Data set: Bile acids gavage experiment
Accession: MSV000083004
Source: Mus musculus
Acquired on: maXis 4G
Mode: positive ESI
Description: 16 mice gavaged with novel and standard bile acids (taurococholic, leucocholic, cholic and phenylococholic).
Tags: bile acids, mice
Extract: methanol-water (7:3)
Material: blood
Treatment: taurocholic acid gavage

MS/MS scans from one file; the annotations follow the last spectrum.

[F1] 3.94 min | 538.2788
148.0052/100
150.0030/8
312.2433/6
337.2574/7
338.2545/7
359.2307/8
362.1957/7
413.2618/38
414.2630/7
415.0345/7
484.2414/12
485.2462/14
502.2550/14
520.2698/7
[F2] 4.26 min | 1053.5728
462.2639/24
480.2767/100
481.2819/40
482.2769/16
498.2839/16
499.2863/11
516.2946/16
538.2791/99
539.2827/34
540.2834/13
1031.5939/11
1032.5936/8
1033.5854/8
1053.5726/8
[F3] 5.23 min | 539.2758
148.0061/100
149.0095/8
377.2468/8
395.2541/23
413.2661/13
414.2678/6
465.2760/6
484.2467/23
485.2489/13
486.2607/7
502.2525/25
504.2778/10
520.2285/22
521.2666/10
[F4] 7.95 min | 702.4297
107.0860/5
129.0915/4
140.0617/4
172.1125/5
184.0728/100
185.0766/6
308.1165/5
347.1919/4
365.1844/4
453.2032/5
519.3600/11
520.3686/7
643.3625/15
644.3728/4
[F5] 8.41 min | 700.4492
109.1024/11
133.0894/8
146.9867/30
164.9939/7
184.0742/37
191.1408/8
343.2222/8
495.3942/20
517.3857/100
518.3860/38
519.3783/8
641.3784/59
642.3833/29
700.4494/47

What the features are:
F1 (538.2788): Formula C26H45NO7S, ion [M+Na]+. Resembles Taurocholic acid (CC(CCC(=O)NCCS(=O)(=O)O)C1CCC2C3C(O)CC4CC(O)CCC4(C)C3CC(O)C12C) but not peak for peak; possibly an isomer.
Peak assignments: 148.0052 C2H7NNaO3S+; 413.2618 C22H39NO4S+•; 520.2698 C26H43NNaO6S+ loss of H2O
F2 (1053.5728): Best ion formula, uncertain: C52H90N2NaO14S2+.
F3 (539.2758): Formula only (level 4): ion C25H44N2NaO7S+; adduct uncertain.
Peak assignments: 148.0061 C4H6NO3S+; 465.2760 C23H42N2NaO4S+ loss of C2H2O3; 521.2666 C25H42N2NaO6S+ loss of H2O
F4 (702.4297): The ion is C34H66NNaO10P+.
Peak assignments: 107.0860 C8H11+; 129.0915 C7H13O2+; 172.1125 C12H14N+; 184.0728 C9H12O4+•; 643.3625 C31H57NaO10P+ loss of C3H9N
F5 (700.4492): Likely formula C35H68NO9P ([M+Na]+, ion C35H68NNaO9P+). Confidence 0.92.
Peak assignments: 109.1024 C8H13+; 164.9939 C2H7NaO5P+; 191.1408 C11H20NaO+; 518.3860 C29H53NNaO5+ loss of C6H15O4P; 641.3784 C32H59NaO9P+ loss of C3H9N; 700.4494 C35H68NNaO9P+ (precursor)
